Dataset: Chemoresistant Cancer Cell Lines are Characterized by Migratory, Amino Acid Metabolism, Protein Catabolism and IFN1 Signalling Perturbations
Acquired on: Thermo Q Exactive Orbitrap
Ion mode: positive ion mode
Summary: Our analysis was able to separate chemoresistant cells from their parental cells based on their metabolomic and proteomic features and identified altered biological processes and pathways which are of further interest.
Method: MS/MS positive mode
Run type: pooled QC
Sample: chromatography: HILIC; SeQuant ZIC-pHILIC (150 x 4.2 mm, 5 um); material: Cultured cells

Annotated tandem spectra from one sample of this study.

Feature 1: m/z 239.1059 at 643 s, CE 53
[239.106=100 "C8H19N2O4S+ (precursor)", 221.095=1 "C8H17N2O3S+ loss of H2O", 192.056=1, 152.038=3 "C4H10NO3S+ loss of C4H9NO", 143.118=1 "C7H15N2O+ from *CN1CCN(CCO)CC1", 131.118=16 "C6H15N2O+ from *N1CCN(CCO)CC1", 128.095=1, 112.100=2, 100.076=1 "C5H10NO+", 99.092=4 "C5H11N2+", 97.076=4 "C5H9N2+", 92.059=1, 88.076=7 "C4H10NO+", 84.081=2 "C5H10N+", 70.065=9 "C4H8N+", 68.049=1, 58.065=1 "C3H8N+", 56.050=2]
Annotation: [M+H]+ of 4-(2-Hydroxyethyl)-1-piperazineethanesulfonic acid (C8H18N2O4S); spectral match. O=S(=O)(O)CCN1CCN(CCO)CC1

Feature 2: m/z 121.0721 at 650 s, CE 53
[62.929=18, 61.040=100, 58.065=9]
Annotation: The ion is C2H9N4O2+. (p = 0.99)

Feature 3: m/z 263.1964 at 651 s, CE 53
[133.105=9, 132.102=99 "C6H14NO2+", 87.100=8, 86.097=100 "C5H12N+", 69.070=9 "C5H9+"]
Annotation: The ion is C12H27N2O4+. Likely class: Carboxylic acids and derivatives. (p = 1.00)

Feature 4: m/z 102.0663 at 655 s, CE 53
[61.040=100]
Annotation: The ion is C3H8N3O+. (p = 1.00)

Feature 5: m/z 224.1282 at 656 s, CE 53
[224.128=100 "C12H18NO3+ (precursor)", 214.032=5, 212.897=4, 200.017=20, 189.882=3, 165.055=36 "C9H9O3+ loss of C3H9N", 156.027=4, 149.023=5, 121.065=16 "C8H9O+", 119.049=4 "C8H7O+", 105.045=5, 103.054=5 "C8H7+", 95.049=18 "C6H7O+", 93.070=33 "C7H9+", 91.054=31 "C7H7+", 79.054=14 "C6H7+", 65.039=4 "C5H5+", 64.927=21, 62.929=4, 60.081=7 "C3H10N+", 58.065=23 "C3H8N+", 53.039=4 "C4H5+"]
Annotation: The ion is C12H18NO3+. (p = 1.00).
Chance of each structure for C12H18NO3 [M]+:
tyrosine betaine, C[N+](C)(C)C(Cc1ccc(O)cc1)C(=O)O 0.10
C[N+](C)(C)CC(OC(=O)O)c1ccccc1 (in silico) 0.05
other 0.85

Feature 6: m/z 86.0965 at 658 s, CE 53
[86.096=95 "C5H12N+ (precursor)", 70.073=7, 69.070=100 "C5H9+ loss of NH3", 58.065=9 "C3H8N+ loss of C2H4", 57.058=32, 56.050=20 "C3H6N+ loss of C2H6", 53.002=9]
Annotation: The ion is C5H12N+. May be an in-source fragment. (p = 1.00)

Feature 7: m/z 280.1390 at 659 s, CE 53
[280.140=7 "C11H22NO7+ (precursor)", 263.131=14, 262.128=100 "C11H20NO6+ loss of H2O", 245.121=4, 244.118=36 "C11H18NO5+ loss of 2 H2O", 234.133=9 "C10H20NO5+ loss of CH2O2", 217.126=5, 216.123=37 "C10H18NO4+ loss of CH2O2 + H2O", 198.113=11 "C10H16NO3+ loss of CH6O4", 149.023=9 "C8H5O3+", 132.102=9 "C6H14NO2+", 130.086=8 "C6H12NO2+", 127.039=5 "C6H7O3+", 118.086=15 "C5H12NO2+", 97.029=6 "C5H5O2+", 86.096=12 "C5H12N+", 85.028=4 "C4H5O2+", 84.081=10 "C5H10N+", 72.081=22 "C4H10N+", 69.034=5 "C4H5O+"]
Annotation: Likely formula C11H21NO7 ([M+H]+, ion C11H22NO7+). (p = 0.97).
Chance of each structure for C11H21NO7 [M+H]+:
CC(C)C(NCC(=O)C(O)C(O)C(O)CO)C(=O)O 0.12
N-(1-Deoxy-1-fructosyl)valine, CC(C)C(NCC1(O)OC(CO)C(O)C1O)C(=O)O 0.08
N-(1-deoxy-fructopyranos-1-yl)-valine betaine, CC(C)C(NCC1(O)OCC(O)C(O)C1O)C(=O)O 0.06
CC(C)C(NC(C=O)C(O)C(O)C(O)CO)C(=O)O 0.05
other 0.69

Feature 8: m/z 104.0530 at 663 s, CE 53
[62.929=21, 61.011=100 "C2H5S+ loss of C2H5N", 56.050=24 "C3H6N+ loss of CH4S"]
Annotation: The ion is C4H10NS+. May be an in-source fragment. (p = 1.00)

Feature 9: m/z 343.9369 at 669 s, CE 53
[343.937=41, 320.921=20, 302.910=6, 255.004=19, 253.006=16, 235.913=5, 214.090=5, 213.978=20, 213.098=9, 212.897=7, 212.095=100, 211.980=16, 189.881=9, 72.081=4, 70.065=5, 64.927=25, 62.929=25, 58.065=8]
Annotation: Unknown.

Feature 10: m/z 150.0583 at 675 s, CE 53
[150.058=13 "C5H12NO2S+ (precursor)", 133.032=65 "C5H9O2S+ loss of NH3", 105.057=5, 104.053=100 "C4H10NS+ loss of CH2O2", 102.055=27 "C4H8NO2+ loss of CH4S", 87.026=11 "C4H7S+ loss of CH5NO2", 74.060=8 "C3H8NO+ loss of C2H4OS", 74.024=7 "C2H4NO2+ loss of C3H8S", 61.011=72 "C2H5S+ loss of C3H7NO2", 56.050=63 "C3H6N+ loss of C2H6O2S"]
Annotation: Methionine, C5H11NO2S, [M+H]+, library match (level 2). SMILES CSCCC(N)C(=O)O

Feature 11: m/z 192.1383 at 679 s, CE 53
[192.138=100 "C12H18NO+ (precursor)", 174.091=4, 150.058=5, 143.034=3, 134.068=5, 133.065=56 "C9H9O+ loss of C3H9N", 133.032=6, 118.041=3, 106.073=4, 105.070=51 "C8H9+ loss of C4H9NO", 104.053=7, 103.054=8 "C8H7+ loss of C4H11NO", 95.049=4 "C6H7O+ loss of C6H11N", 79.054=10 "C6H7+", 61.011=4, 58.065=18 "C3H8N+"]
Annotation: The ion is C12H18NO+. (p = 1.00)

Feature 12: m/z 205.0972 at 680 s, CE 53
[189.074=13, 188.071=100 "C11H10NO2+ loss of NH3", 159.092=7 "C10H11N2+ tryptophan immonium", 147.064=5, 146.060=58 "C9H8NO+ loss of C2H5NO", 144.081=11 "C10H10N+ loss of CH3NO2", 143.073=8, 142.065=4 "C10H8N+ loss of CH5NO2", 132.081=6 "C9H10N+ from *Cc1c[nH]c2ccccc12", 130.065=5 "C9H8N+ indolylmethyl (quinolinium)", 118.065=25 "C8H8N+ from *c1c[nH]c2ccccc12", 117.057=10, 115.054=13 "C9H7+ loss of C2H6N2O2", 91.054=16 "C7H7+"]
Annotation: Tryptophan, C11H12N2O2, [M+H]+, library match (level 2). SMILES NC(Cc1c[nH]c2ccccc12)C(=O)O. Belongs to Organoheterocyclic compounds / Indoles and derivatives.

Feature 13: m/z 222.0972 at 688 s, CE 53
[204.087=52 "C8H14NO5+ loss of H2O", 186.076=69 "C8H12NO4+ loss of 2 H2O", 175.087=21, 168.065=30 "C8H10NO3+ loss of 3 H2O", 158.060=7, 149.023=8, 144.066=85 "C6H10NO3+ loss of C2H6O3", 139.059=8, 138.055=100 "C7H8NO2+ loss of CH8O4", 132.044=8, 130.065=13, 126.055=89 "C6H8NO2+ loss of C2H8O4", 98.060=25 "C5H8NO+", 97.029=13 "C5H5O2+", 96.045=45 "C5H6NO+", 84.044=41 "C4H6NO+", 81.034=9 "C5H5O+", 80.050=8 "C5H6N+", 70.065=7 "C4H8N+", 69.034=10 "C4H5O+", 68.050=9 "C4H6N+", 60.045=25 "C2H6NO+"]
Annotation: Putatively N-acetylglucosamine (C8H15NO6, [M+H]+): CC(=O)NC1C(O)OC(CO)C(O)C1O Ambiguous: N-Acetyl-D-Mannosamine (CC(=O)NC(C=O)C(O)C(O)C(O)CO) fits too.

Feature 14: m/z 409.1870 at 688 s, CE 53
[206.101=6, 205.097=52 "C11H13N2O2+", 189.074=10, 188.071=100 "C11H10NO2+", 146.060=24 "C9H8NO+", 144.081=5 "C10H10N+", 143.073=8, 132.081=4 "C9H10N+", 130.065=5 "C9H8N+", 118.065=27 "C8H8N+", 117.057=9, 115.054=14 "C9H7+", 91.054=14 "C7H7+"]
Annotation: The ion is C22H25N4O4+. Likely class: Indoles and derivatives. (p = 1.00)

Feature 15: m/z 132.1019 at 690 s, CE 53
[132.102=7 "C6H14NO2+ (precursor)", 121.966=5, 87.100=6, 87.044=4 "C4H7O2+ loss of C2H7N", 86.097=100 "C5H12N+ loss of CH2O2", 69.070=10 "C5H9+ loss of CH5NO2", 62.929=13]
Annotation: Likely formula C6H13NO2 ([M+H]+, ion C6H14NO2+). Likely class: Carboxylic acids and derivatives. (p = 0.98).
Chance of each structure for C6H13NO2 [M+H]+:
Leucine, CC(C)CC(N)C(=O)O 0.10
Isoleucine, CCC(C)C(N)C(=O)O 0.10
other 0.80

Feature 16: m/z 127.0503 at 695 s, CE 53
[127.050=28 "C5H7N2O2+ (precursor)", 82.065=11, 82.048=5, 81.045=100 "C4H5N2+ loss of CH2O2"]
Annotation: Likely formula C5H6N2O2 ([M+H]+, ion C5H7N2O2+). Likely class: Azoles. (p = 0.99).
Chance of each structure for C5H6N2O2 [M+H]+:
4-imidazoleacetic acid, O=C(O)Cc1cnc[nH]1 0.26
other 0.74

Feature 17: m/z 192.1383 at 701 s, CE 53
[192.138=100 "C12H18NO+ (precursor)", 174.091=4, 134.068=5, 133.065=58 "C9H9O+ loss of C3H9N", 118.041=3, 106.073=5, 105.070=55 "C8H9+ loss of C4H9NO", 103.054=8 "C8H7+ loss of C4H11NO", 95.049=4 "C6H7O+ loss of C6H11N", 79.054=11 "C6H7+", 62.982=3, 58.065=19 "C3H8N+"]
Annotation: The ion is C12H18NO+. (p = 1.00)

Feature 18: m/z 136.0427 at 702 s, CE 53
[120.020=5, 119.016=100 "C4H7O2S+ loss of NH3", 91.054=10, 90.037=9 "C3H8NS+ loss of CH2O2", 77.006=16 "C2H5OS+ loss of C2H5NO", 74.990=8 "C2H3OS+ loss of C2H7NO", 73.028=29 "C3H5O2+ loss of CH5NS"]
Annotation: The ion is C4H10NO2S+. Likely class: Carboxylic acids and derivatives. May be an in-source fragment. (p = 1.00)

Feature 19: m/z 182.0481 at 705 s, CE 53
[182.048=33 "C5H12NO4S+ (precursor)", 136.043=45 "C4H10NO2S+ loss of CH2O2", 57.053=5, 56.050=100 "C3H6N+"]
Annotation: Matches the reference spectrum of methionine sulfone. Formula C5H11NO4S, ion [M+H]+, structure CS(=O)(=O)CCC(N)C(=O)O.

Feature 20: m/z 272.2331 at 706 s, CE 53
[228.179=14, 227.175=100 "C12H23N2O2+ loss of C2H7N", 209.165=16 "C12H21N2O+ loss of C2H9NO", 141.066=11 "C6H9N2O2+", 100.112=60 "C6H14N+", 83.086=4 "C6H11+", 55.054=5 "C4H7+"]
Annotation: C14H30N3O2+ fits the precursor and fragments; [M+H]+ of C14H29N3O2. Structure not assigned.
